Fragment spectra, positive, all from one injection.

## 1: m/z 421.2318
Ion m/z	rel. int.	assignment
146.9816	50.0	C2H5NaO4P+
203.0441	8.7	C6H13NaO4P+
221.0544	15.1	C6H15NaO5P+
321.1429	37.9	C12H27NaO6P+
421.2320	100.0	precursor
Assignment: Ion C18H39NaO7P+, likely [M+Na]+ of C18H39O7P; structure open. Likely class: Organic phosphoric acids and derivatives. Eluted at 6.5 min.
Possible structures for C18H39O7P [M+Na]+ (probability): Tri(butoxyethyl)phosphate, CCCCOCCOP(=O)(OCCOCCCC)OCCOCCCC (0.17) | not listed (0.83)

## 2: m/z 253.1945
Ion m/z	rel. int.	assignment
60.9202	5.5
79.0545	7.0	C6H7+
81.0700	7.5	C6H9+
99.0986	5.8
157.1014	35.3	C12H13+
159.1169	10.7	C12H15+
197.1325	6.7	C15H17+
211.1482	6.3	C16H19+
253.1949	100.0	precursor
Assignment: The ion is C19H25+. Eluted at 6.5 min.

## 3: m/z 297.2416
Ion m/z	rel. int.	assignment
55.0547	7.0	C4H7+
57.0703	5.3	C4H9+
67.0545	43.6	C5H7+
69.0702	19.3	C5H9+
81.0700	60.0	C6H9+
83.0857	6.8	C6H11+
85.0651	6.2	C5H9O+
93.0701	17.6	C7H9+
95.0855	84.7	C7H11+
97.1012	9.2	C7H13+
107.0856	15.1	C8H11+
109.1011	47.0	C8H13+
121.1011	25.5	C9H13+
123.1167	20.3	C9H15+
133.1012	6.9	C10H13+
135.1167	18.9	C10H15+
137.1329	14.5	C10H17+
147.1165	13.5	C11H15+
149.1325	5.7	C11H17+
173.1326	5.5
204.9329	5.2
232.9280	21.0
243.2101	8.1	C18H27+
250.9396	5.9
261.2220	31.9	C18H29O+
279.2311	100.0	C18H31O2+
280.2357	6.8
297.2426	24.7	precursor
Assignment: The ion is C18H33O3+. Eluted at 6.2 min.

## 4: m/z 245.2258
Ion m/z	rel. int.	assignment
67.0548	11.6	C5H7+
71.0860	2.7	C5H11+
79.0544	5.3	C6H7+
81.0702	16.2	C6H9+
83.0860	3.0	C6H11+
91.0543	5.4	C7H7+
93.0701	11.3	C7H9+
95.0854	22.3	C7H11+
105.0701	11.0	C8H9+
106.0491	3.1
107.0855	6.5	C8H11+
109.1015	6.4	C8H13+
119.0851	22.6	C9H11+
121.1009	24.0	C9H13+
123.1166	4.5	C9H15+
133.1009	24.8	C10H13+
135.1166	10.2	C10H15+
147.1165	23.2	C11H15+
149.1327	14.8	C11H17+
161.1322	24.6	C12H17+
163.1484	13.4	C12H19+
175.1486	13.2	C13H19+
189.1646	16.5
199.1492	3.1
203.1815	2.9
217.1967	3.4
245.2260	100.0	precursor
Assignment: The ion is C18H29+. Eluted at 6.5 min.

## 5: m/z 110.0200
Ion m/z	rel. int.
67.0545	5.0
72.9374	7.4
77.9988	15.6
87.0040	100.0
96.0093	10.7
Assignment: Unassigned. Eluted at 6.2 min.

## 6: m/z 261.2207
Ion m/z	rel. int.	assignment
67.0546	15.3	C5H7+
69.0701	4.2	C5H9+
79.0544	6.2	C6H7+
81.0701	16.8	C6H9+
84.9598	3.7
91.0545	4.7	C7H7+
93.0698	20.2	C7H9+
95.0856	21.4	C7H11+
105.0700	10.8	C8H9+
107.0853	18.7	C8H11+
109.1010	9.6	C8H13+
119.0854	13.9	C9H11+
121.1011	41.9	C9H13+
123.1174	3.3	C9H15+
131.0853	5.5	C10H11+
133.1012	5.8	C10H13+
135.1169	29.7	C10H15+
145.1013	10.0	C11H13+
147.1168	11.9	C11H15+
149.1324	9.8	C11H17+
159.1173	5.0	C12H15+
161.1331	13.6	C12H17+
163.1476	3.9	C12H19+
173.1328	5.0	C13H17+
175.1481	3.9	C13H19+
187.1479	5.6	C14H19+
243.2114	25.0	C18H27+
261.2206	100.0	precursor
Assignment: The ion is C18H29O+. Likely class: Fatty Acyls. Eluted at 6.2 min.

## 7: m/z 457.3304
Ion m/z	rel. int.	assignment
81.0700	19.3	C6H9+
95.0854	73.6	C7H11+
107.0853	28.6	C8H11+
109.1012	45.9	C8H13+
119.0853	29.8	C9H11+
121.1011	32.5	C9H13+
123.1166	15.7	C9H15+
133.1011	30.1	C10H13+
135.1165	32.5	C10H15+
145.1012	19.5	C11H13+
147.1166	27.2	C11H15+
149.0960	100.0	C10H13O+
149.1326	35.9	C11H17+
159.1174	25.3	C12H15+
161.1324	31.2	C12H17+
163.1481	16.6	C12H19+
173.1327	29.2	C13H17+
175.1478	32.5	C13H19+
177.1636	35.3	C13H21+
185.1323	23.8	C14H17+
187.1476	29.3	C14H19+
189.1629	29.4	C14H21+
193.1578	24.6	C13H21O+
199.1480	25.4
201.1642	17.5	C15H21+
231.1375	16.9
393.3148	35.5	C28H41O+
411.3228	27.1
Assignment: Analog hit: Betulonic acid | C=C(C)C1CCC2(C(=O)O)CCC3(C)C(CCC4C5(C)CCC(=O)C(C)(C)C5CCC43C)C12 | [M+H]+ | delta +1.9793 | +O -CH2. 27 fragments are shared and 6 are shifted. Ion C29H45O4+, neutral C29H44O4. The scaffold is a hypothesis. Eluted at 6.4 min.

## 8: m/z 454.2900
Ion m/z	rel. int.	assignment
57.0706	5.3	C4H9+
62.0605	13.7	C2H8NO+
69.0708	4.7	C5H9+
71.0861	6.1	C5H11+
83.0330	5.3
91.9103	7.1
95.0858	10.9	C7H11+
98.9841	5.6	H4O4P+
107.0856	6.7	C8H11+
109.1014	10.9	C8H13+
111.0806	31.2	C7H11O+
119.0862	6.3	C9H11+
123.0806	8.6	C8H11O+
155.0109	12.2	C3H8O5P+
157.0419	6.5
199.1484	7.1	C15H19+
259.2537	7.0
313.2736	100.0	C19H37O3+
414.0667	5.9
Assignment: Lipid: LPE 16:0 (C21H44NO7P, [M+H]+). Eluted at 6.2 min.

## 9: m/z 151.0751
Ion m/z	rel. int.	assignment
62.9264	7.1
67.0545	12.0	C5H7+
95.0854	37.2	C7H11+
105.0696	11.7	C8H9+
123.0803	26.8	C8H11O+
128.0194	11.3
151.0752	100.0	precursor
Assignment: The ion is C9H11O2+. Eluted at 6.6 min.

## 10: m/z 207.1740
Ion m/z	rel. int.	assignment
81.0701	23.3	C6H9+
84.9597	23.4
93.0700	18.4	C7H9+
95.0855	24.8	C7H11+
105.0696	19.4	C8H9+
107.0858	20.3	C8H11+
109.1010	15.1	C8H13+
115.9639	17.3
119.0853	19.7	C9H11+
121.1011	10.5	C9H13+
133.1011	23.9	C10H13+
143.9963	5.2
147.1165	26.8	C11H15+
149.1323	100.0	C11H17+
161.1322	5.0	C12H17+
189.1635	49.1	C14H21+
207.1741	44.9	precursor
Assignment: The ion is C14H23O+. Eluted at 6.2 min.
Possible structures for C14H22O [M+H]+ (probability): alpha-Irone, CC(=O)C=CC1C(C)=CCC(C)C1(C)C (0.10) | not listed (0.90)

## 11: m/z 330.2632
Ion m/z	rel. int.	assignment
69.0702	5.5	C5H9+
76.0394	100.0	C2H6NO2+
81.0699	5.8	C6H9+
83.0855	5.8	C6H11+
97.1011	4.2	C7H13+
121.1007	11.2	C9H13+
135.1167	10.8	C10H15+
149.1329	5.9	C11H17+
219.2109	5.9	C16H27+
312.2523	16.9	C18H34NO3+
Assignment: [M+H]+, C18H35NO4, CCCCCCCCCCCCCC(O)CC(=O)NCC(=O)O, 3-hydroxyhexadecanoyl glycine [level 2] The spectrum does not place double bonds or branches. Compound class: Organic acids and derivatives / Carboxylic acids and derivatives. Eluted at 6.5 min.

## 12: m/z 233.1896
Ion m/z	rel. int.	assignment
67.0549	5.3	C5H7+
69.0705	4.7	C5H9+
81.0704	10.0	C6H9+
93.0701	7.7	C7H9+
95.0857	11.5	C7H11+
105.0697	6.4	C8H9+
107.0858	23.0	C8H11+
109.1016	9.5	C8H13+
111.0811	6.0	C7H11O+
117.9850	5.3
119.0860	11.1	C9H11+
121.1015	23.1	C9H13+
133.1012	10.2	C10H13+
135.1168	6.0	C10H15+
145.1012	5.8	C11H13+
147.1180	8.4
149.1334	7.5
159.1177	19.8	C12H15+
173.1328	25.6	C13H17+
175.1488	31.7	C13H19+
177.1283	7.8
189.1654	6.1
215.1801	26.8	C16H23+
233.1902	100.0	precursor
Assignment: The ion is C16H25O+. Eluted at 6.2 min.

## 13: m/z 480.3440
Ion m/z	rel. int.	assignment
86.0964	45.3	C5H12N+
104.1068	100.0	C5H14NO+
124.9999	29.2	C2H6O4P+
181.0257	18.5	C5H10O5P+
184.0728	33.7	C5H15NO4P+
240.0983	10.0	C8H19NO5P+
480.3455	57.8	precursor
Assignment: The ion is C24H51NO6P+. Likely class: Glycerophospholipids. Eluted at 6.5 min.

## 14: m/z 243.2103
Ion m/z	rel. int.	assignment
93.9409	7.8
108.1207	6.6
121.1017	7.9	C9H13+
133.1019	8.6	C10H13+
145.1014	11.7	C11H13+
147.1168	10.1	C11H15+
159.1164	7.9	C12H15+
161.1324	13.2	C12H17+
187.1488	8.1	C14H19+
191.9775	7.9
243.2105	100.0	precursor
Assignment: The ion is C18H27+. Eluted at 6.3 min.

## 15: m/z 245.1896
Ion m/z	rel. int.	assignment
67.0543	2.7	C5H7+
81.0701	5.1	C6H9+
89.0867	2.7
95.0857	15.3	C7H11+
103.8536	2.5
105.0698	3.3	C8H9+
107.0857	6.2	C8H11+
109.1020	3.0	C8H13+
119.0857	6.4	C9H11+
121.1008	6.5	C9H13+
128.0856	2.9
133.1012	6.7	C10H13+
135.1172	5.4	C10H15+
145.1011	5.9	C11H13+
147.1170	11.7	C11H15+
159.1167	11.6	C12H15+
161.1326	26.5	C12H17+
171.1162	5.2	C13H15+
173.1326	55.9	C13H17+
175.0134	2.9
175.1481	18.3	C13H19+
179.1612	2.7
185.1323	5.4	C14H17+
187.1479	4.7	C14H19+
201.1633	2.8	C15H21+
227.1794	42.0	C17H23+
245.1898	100.0	precursor
Assignment: The ion is C17H25O+. Eluted at 6.2 min.

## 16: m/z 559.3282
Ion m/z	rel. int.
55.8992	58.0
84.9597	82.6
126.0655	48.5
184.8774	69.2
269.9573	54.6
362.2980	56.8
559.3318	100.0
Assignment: Unassigned. Eluted at 6.2 min.

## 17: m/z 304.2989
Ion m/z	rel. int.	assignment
58.0656	15.6	C3H8N+
91.0542	50.4	C7H7+
119.0859	5.8	C9H11+
180.1862	7.4
212.2383	26.1
304.2988	100.0	precursor
Assignment: Benzododecinium, CCCCCCCCCCCC[N+](C)(C)Cc1ccccc1 or a close isomer (C21H38N, [M]+). Likely class: Benzene and substituted derivatives. Eluted at 6.3 min.
Possible structures for C21H38N [M]+ (probability): Benzododecinium, CCCCCCCCCCCC[N+](C)(C)Cc1ccccc1 (0.96) | not listed (0.04)

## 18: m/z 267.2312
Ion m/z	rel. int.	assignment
55.0546	6.9	C4H7+
56.9992	4.2
67.0547	17.4	C5H7+
69.0701	5.7	C5H9+
71.0857	4.6	C5H11+
81.0699	24.1	C6H9+
93.0698	10.3	C7H9+
95.0851	15.8	C7H11+
107.0856	6.9	C8H11+
109.1011	20.8	C8H13+
121.1012	12.5	C9H13+
135.1166	28.2	C10H15+
149.1324	8.9	C11H17+
267.2320	100.0	precursor
Assignment: The ion is C17H31O2+. Eluted at 6.3 min.

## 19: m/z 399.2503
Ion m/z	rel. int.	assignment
55.0546	39.8	C4H7+
57.0703	97.7	C4H9+ (*CCCC)
83.0856	35.6	C6H11+
98.9842	25.6	H4O4P+
101.0960	63.7	C6H13O+ (*CCOCCCC)
143.0110	8.8	C2H8O5P+
157.1364	4.8
199.0727	100.0	C6H16O5P+
262.1856	5.5
299.1614	27.9	C12H28O6P+ (*OP(=O)(OCCOCCCC)OCCOCCCC)
332.0784	5.3
399.2493	6.8	precursor
Assignment: Best structure, with high confidence: Tri(butoxyethyl)phosphate, CCCCOCCOP(=O)(OCCOCCCC)OCCOCCCC (C18H39O7P, [M+H]+). Likely class: Organic phosphoric acids and derivatives. Eluted at 6.5 min.
Possible structures for C18H39O7P [M+H]+ (probability): Tri(butoxyethyl)phosphate, CCCCOCCOP(=O)(OCCOCCCC)OCCOCCCC (0.97) | not listed (0.03)

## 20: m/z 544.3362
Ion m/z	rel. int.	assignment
60.0319	4.2
66.0236	4.3
74.0614	4.6
80.9394	4.7
86.0964	9.6	C5H12N+
104.1069	100.0	C5H14NO+
146.9816	12.0	C2H5NaO4P+
150.9417	5.6	C2O6P+
183.1978	5.3
330.1957	5.9
485.2638	26.6	C23H43NaO7P+
Assignment: Ion C26H52NNaO7P+, likely [M+Na]+ of C26H52NO7P; structure open. Likely class: Glycerophospholipids. Eluted at 6.4 min.

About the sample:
Species: Mus musculus
Instrument: Q Exactive
Treatment: MV
Strain: C57BL/6N
Material: stool
Sleep: ad libitum
Time: pre sleep deprivation
Method: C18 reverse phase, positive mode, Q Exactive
Extract: methanol-water (1:1)
Latitude and longitude as deposited: 42.06 N, 87.67 W
Project: ONR Primary - Stool
Repository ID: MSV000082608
